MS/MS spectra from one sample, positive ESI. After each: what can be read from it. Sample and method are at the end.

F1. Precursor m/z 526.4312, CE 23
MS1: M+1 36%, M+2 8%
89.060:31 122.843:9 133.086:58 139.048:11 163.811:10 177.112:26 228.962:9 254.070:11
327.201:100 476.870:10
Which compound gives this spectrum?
C27H60NO8+; most likely C27H56O8 as [M+NH4]+. No structure assigned. tR 1609 s.
Chance of each structure for C27H56O8 [M+NH4]+: CCCCCCCCCCCCCOCCOCCOCCOCCOCCOCCOCCO, p=0.19 | CCCCCCCCCCCC(C)OCCOCCOCCOCCOCCOCCOCCO (in silico), p=0.10 | other, p=0.71
Annotated peaks: 327.201 C14H31O8+

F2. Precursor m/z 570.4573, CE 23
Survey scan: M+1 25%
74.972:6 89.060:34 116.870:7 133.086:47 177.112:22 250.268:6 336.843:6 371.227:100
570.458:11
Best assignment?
C29H64NO9+; most likely C29H60O9 as [M+NH4]+. No structure assigned. tR 1610 s.
Chance of each structure for C29H60O9 [M+NH4]+: CCCCCCCCCCCC(C)OCCOCCOCCOCCOCCOCCOCCOCCO, p=0.23 | CCCCCCCCCCCCCOCCOCCOCCOCCOCCOCCOCCOCCO, p=0.06 | CCCCCCC(CCCCCC)OCCOCCOCCOCCOCCOCCOCCOCCO (in silico), p=0.03 | other, p=0.68
Annotated peaks: 89.060 C4H9O2+ | 133.086 C6H13O3+ | 177.112 C8H17O4+ | 371.227 C16H35O9+ | 570.458 C29H64NO9+ precursor

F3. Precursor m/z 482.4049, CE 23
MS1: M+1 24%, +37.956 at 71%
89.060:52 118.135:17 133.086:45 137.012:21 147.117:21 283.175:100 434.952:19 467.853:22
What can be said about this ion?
C25H56NO7+; most likely C25H52O7 as [M+NH4]+. No structure assigned. tR 1603 s.
Chance of each structure for C25H52O7 [M+NH4]+: CCCCCCCCCCCCCOCCOCCOCCOCCOCCOCCO, p=0.25 | CCCCCCCCCCCC(C)OCCOCCOCCOCCOCCOCCO (in silico), p=0.05 | other, p=0.70
Annotated peaks: 147.117 C11H15+ | 283.175 C12H27O7+

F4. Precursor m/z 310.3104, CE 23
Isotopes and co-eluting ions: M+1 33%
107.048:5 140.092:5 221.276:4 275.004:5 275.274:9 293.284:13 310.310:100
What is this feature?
The ion is C20H40NO+. tR 1635 s.
Annotated peaks: 275.274 C20H35+ (loss of H2O + NH3) | 293.284 C20H37O+ (loss of NH3) | 310.310 C20H40NO+ precursor

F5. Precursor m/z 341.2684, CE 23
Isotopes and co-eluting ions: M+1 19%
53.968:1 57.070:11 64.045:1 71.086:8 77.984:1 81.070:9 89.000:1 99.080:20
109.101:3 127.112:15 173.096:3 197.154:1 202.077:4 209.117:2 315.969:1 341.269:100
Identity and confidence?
The ion is C20H37O4+. tR 1664 s.
Annotated peaks: 57.070 C4H9+ | 71.086 C5H11+ | 81.070 C6H9+ | 99.080 C6H11O+ | 109.101 C8H13+ | 127.112 C8H15O+ | 173.096 C12H13O+ | 197.154 C12H21O2+ | 341.269 C20H37O4+ precursor

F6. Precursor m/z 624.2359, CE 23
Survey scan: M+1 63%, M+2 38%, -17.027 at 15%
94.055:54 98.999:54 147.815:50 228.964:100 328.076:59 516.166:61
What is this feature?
Unknown. tR 1608 s.

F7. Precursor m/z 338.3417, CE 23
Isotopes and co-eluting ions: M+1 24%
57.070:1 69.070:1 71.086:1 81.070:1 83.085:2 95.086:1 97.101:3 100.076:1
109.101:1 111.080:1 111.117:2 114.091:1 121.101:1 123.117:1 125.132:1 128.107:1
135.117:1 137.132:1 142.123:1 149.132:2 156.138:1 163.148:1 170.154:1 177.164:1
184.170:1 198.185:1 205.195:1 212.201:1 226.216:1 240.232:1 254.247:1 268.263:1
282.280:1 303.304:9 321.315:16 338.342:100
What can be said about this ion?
The ion is C22H44NO+. Likely class: Fatty Acyls. tR 1650 s.
Annotated peaks: 57.070 C4H9+ | 69.070 C5H9+ | 71.086 C5H11+ | 81.070 C6H9+ | 83.085 C6H11+ | 95.086 C7H11+ | 97.101 C7H13+ | 100.076 C5H10NO+ | 109.101 C8H13+ | 111.080 C7H11O+ | 111.117 C8H15+ | 114.091 C6H12NO+ | 123.117 C9H15+ | 125.132 C9H17+ | 128.107 C7H14NO+ | 135.117 C10H15+ | 137.132 C10H17+ | 142.123 C8H16NO+ | 149.132 C11H17+ | 156.138 C9H18NO+ | 163.148 C12H19+ | 170.154 C10H20NO+ | 177.164 C13H21+ | 184.170 C11H22NO+ | 198.185 C12H24NO+ | 212.201 C13H26NO+ | 226.216 C14H28NO+ | 240.232 C15H30NO+ (loss of C7H14) | 254.247 C16H32NO+ (loss of C6H12) | 268.263 C17H34NO+ (loss of C5H10) | 282.280 C18H36NO+ (loss of C4H8) | 303.304 C22H39+ (loss of H2O + NH3) | 321.315 C22H41O+ (loss of NH3) | 338.342 C22H44NO+ precursor

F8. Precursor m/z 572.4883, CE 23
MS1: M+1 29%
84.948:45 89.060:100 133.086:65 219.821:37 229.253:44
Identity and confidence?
The ion is C33H66NO6+. tR 1668 s.
Annotated peaks: 229.253 C15H33O+

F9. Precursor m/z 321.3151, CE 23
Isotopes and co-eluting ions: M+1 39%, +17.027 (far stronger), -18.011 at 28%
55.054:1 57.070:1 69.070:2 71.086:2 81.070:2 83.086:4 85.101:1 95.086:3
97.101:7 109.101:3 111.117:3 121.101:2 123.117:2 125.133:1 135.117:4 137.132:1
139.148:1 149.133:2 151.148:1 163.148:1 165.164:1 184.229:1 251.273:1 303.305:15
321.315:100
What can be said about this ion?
The ion is C22H41O+. tR 1654 s.
Annotated peaks: 55.054 C4H7+ | 57.070 C4H9+ | 69.070 C5H9+ | 71.086 C5H11+ | 81.070 C6H9+ | 83.086 C6H11+ | 85.101 C6H13+ | 95.086 C7H11+ | 97.101 C7H13+ | 109.101 C8H13+ | 111.117 C8H15+ | 121.101 C9H13+ | 123.117 C9H15+ | 125.133 C9H17+ | 135.117 C10H15+ | 137.132 C10H17+ | 139.148 C10H19+ | 149.133 C11H17+ | 151.148 C11H19+ | 163.148 C12H19+ | 165.164 C12H21+ | 251.273 C18H35+ (loss of C4H6O) | 303.305 C22H39+ (loss of H2O) | 321.315 C22H41O+ precursor

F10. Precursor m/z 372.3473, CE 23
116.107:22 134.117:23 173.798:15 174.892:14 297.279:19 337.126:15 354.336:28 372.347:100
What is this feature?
The ion is C22H46NO3+. tR 1624 s.
Chance of each structure for C22H45NO3 [M+H]+: N,N-bis(1-hydroxypropan-2-yl)hexadecanamide, CCCCCCCCCCCCCCCC(=O)N(C(C)CO)C(C)CO, p=0.14 | N,N-bis(3-hydroxypropyl)hexadecanamide, CCCCCCCCCCCCCCCC(=O)N(CCCO)CCCO, p=0.07 | N,N-bis(2-hydroxypropyl)hexadecanamide, CCCCCCCCCCCCCCCC(=O)N(CC(C)O)CC(C)O, p=0.07 | other, p=0.72
Annotated peaks: 116.107 C6H14NO+ | 134.117 C6H16NO2+ | 297.279 C19H37O2+ (loss of C3H9NO) | 354.336 C22H44NO2+ (loss of H2O) | 372.347 C22H46NO3+ precursor

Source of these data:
Source: Homo sapiens
MS platform: Thermo Orbitrap Exploris 240
Treatment: HCMV infection (TB40/E-GFP)
Strain: HFF-hTERT fibroblasts
Time: 24 hours post infection
Material: cultured fibroblast cells
Run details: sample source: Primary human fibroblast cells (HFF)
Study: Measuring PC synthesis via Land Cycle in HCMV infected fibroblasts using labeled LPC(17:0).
